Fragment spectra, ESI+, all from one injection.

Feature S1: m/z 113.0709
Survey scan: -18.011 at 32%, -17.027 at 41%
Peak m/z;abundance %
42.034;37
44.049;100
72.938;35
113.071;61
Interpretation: Composition C5H9N2O+; not identified further. Estimated probability 0.96. Retention 18.1 min. CE 50.
Annotated peaks: 113.071 C5H9N2O+ (precursor); 44.049 C2H6N+ (loss of C3H3NO); 42.034 C2H4N+ (loss of C3H5NO)

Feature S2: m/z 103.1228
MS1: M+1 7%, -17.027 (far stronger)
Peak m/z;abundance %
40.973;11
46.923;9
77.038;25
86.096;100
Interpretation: Ion C5H15N2+, likely [M+H]+ of C5H14N2; structure open. Likely class: Organonitrogen compounds. Estimated probability 0.91. Retention 18.4 min. CE 50.
Annotated peaks: 86.096 C5H12N+ (loss of NH3)
Candidates for C5H14N2 [M+H]+, with the chance of each: Cadaverine, NCCCCCN (0.37); other (0.63)

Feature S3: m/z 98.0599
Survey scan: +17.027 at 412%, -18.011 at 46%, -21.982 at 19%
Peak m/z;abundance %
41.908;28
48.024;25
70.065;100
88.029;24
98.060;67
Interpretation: Composition C5H8NO+; not identified further. Estimated probability 0.95. Retention 18.5 min. CE 50.
Annotated peaks: 98.060 C5H8NO+ (precursor); 70.065 C4H8N+ (loss of CO)
Candidates for C5H9NO2 [M+H-H2O]+, with the chance of each: Proline, O=C(O)C1CCCN1 (0.14); other (0.86)

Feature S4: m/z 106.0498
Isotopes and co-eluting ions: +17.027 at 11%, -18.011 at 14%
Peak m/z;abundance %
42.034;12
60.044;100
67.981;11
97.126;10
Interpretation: Ion C3H8NO3+, likely [M+H]+ of C3H7NO3; structure open. Estimated probability 0.90. Retention 18.7 min. CE 50.
Annotated peaks: 60.044 C2H6NO+ (loss of CH2O2); 42.034 C2H4N+ (loss of CH2O2 + H2O)
Candidates for C3H7NO3 [M+H]+, with the chance of each: SERINE, NC(CO)C(=O)O (0.43); other (0.57)

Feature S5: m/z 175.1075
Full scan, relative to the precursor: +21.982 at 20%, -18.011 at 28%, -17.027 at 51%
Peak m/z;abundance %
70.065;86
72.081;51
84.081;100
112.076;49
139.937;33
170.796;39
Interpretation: Composition C7H15N2O3+; not identified further. Estimated probability 0.99. Retention 18.8 min. CE 50.
Annotated peaks: 112.076 C6H10NO+ (loss of CH5NO2); 84.081 C5H10N+ (loss of C2H5NO3); 72.081 C4H10N+; 70.065 C4H8N+
Candidates for C7H14N2O3 [M+H]+, with the chance of each: N-epsilon-Formyl-L-lysine, NC(CCCCNC=O)C(=O)O (0.20); other (0.80)

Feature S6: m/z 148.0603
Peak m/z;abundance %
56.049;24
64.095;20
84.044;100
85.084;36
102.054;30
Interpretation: Ion C5H10NO4+, likely [M+H]+ of C5H9NO4; structure open. Estimated probability 0.90. Retention 18.8 min. CE 50.
Annotated peaks: 102.054 C4H8NO2+ (loss of CH2O2); 84.044 C4H6NO+ (loss of CH2O2 + H2O); 56.049 C3H6N+ (loss of C2H4O4)
Candidates for C5H9NO4 [M+H]+, with the chance of each: glutamic acid, NC(CCC(=O)O)C(=O)O (0.49); 4-Hydroxyglutamate semialdehyde, NC(CC(O)C=O)C(=O)O (0.05); other (0.46)

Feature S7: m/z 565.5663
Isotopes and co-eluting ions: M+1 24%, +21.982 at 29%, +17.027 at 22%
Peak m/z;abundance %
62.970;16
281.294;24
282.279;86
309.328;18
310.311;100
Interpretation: Ion C36H73N2O2+, likely [M+H]+ of C36H72N2O2; structure open. Estimated probability 0.99. Retention 18.9 min. CE 50.
Annotated peaks: 310.311 C20H40NO+; 282.279 C18H36NO+; 281.294 C18H37N2+
Candidates for C36H72N2O2 [M+H]+, with the chance of each: N-[2-(hexadecanoylamino)ethyl]octadecanamide, CCCCCCCCCCCCCCCCCC(=O)NCCNC(=O)CCCCCCCCCCCCCCC (0.54); other (0.46)

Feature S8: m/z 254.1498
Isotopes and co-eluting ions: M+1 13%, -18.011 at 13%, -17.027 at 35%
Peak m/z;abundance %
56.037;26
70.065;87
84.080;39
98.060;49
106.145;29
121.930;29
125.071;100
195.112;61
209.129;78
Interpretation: Composition C12H20N3O3+; not identified further. Likely class: Carboxylic acids and derivatives. Estimated probability 0.92. Retention 19.0 min. CE 50.
Annotated peaks: 209.129 C11H17N2O2+ (loss of CH3NO); 195.112 C10H15N2O2+ (loss of C2H5NO); 125.071 C6H9N2O+; 98.060 C5H8NO+; 84.080 C5H10N+; 70.065 C4H8N+

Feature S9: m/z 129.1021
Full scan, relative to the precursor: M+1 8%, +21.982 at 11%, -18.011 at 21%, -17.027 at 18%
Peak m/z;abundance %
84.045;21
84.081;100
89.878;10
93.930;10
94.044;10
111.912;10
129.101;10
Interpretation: Ion C6H13N2O+, likely [M+H]+ of C6H12N2O; structure open. Estimated probability 0.94. Retention 19.5 min. CE 50.
Annotated peaks: 129.101 C6H13N2O+ (precursor); 84.081 C5H10N+ (loss of CH3NO); 84.045 C4H6NO+ (loss of C2H7N)
Candidates for C6H12N2O [M+H]+, with the chance of each: NC1CCCCNC1=O (0.17); other (0.83)

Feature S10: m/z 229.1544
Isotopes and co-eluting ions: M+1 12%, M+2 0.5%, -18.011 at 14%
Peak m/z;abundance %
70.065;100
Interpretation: Composition C11H21N2O3+; not identified further. Estimated probability 0.94. Retention 19.6 min. CE 50.
Annotated peaks: 70.065 C4H8N+
Candidates for C11H20N2O3 [M+H]+, with the chance of each: Pro-ile, CCC(C)C(NC(=O)C1CCCN1)C(=O)O (0.13); other (0.87)

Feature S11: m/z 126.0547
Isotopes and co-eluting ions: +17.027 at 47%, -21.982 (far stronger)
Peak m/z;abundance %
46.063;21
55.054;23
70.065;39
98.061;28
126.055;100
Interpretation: Composition C6H8NO2+; not identified further. Estimated probability 1.00. Retention 19.6 min. CE 50.
Annotated peaks: 126.055 C6H8NO2+ (precursor); 98.061 C5H8NO+ (loss of CO); 70.065 C4H8N+ (loss of C2O2); 55.054 C4H7+ (loss of C2HNO2)

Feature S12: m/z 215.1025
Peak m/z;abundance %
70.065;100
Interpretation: Composition C9H15N2O4+; not identified further. Estimated probability 0.98. Retention 19.9 min. CE 50.
Annotated peaks: 70.065 C4H8N+

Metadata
Organism or sample type: Escherichia coli
MS platform: Thermo Orbitrap Exploris 240
Sample metadata: time: 2 h; material: culture supernatant; treatment: untreated growth control; strain: clinical isolate
Project: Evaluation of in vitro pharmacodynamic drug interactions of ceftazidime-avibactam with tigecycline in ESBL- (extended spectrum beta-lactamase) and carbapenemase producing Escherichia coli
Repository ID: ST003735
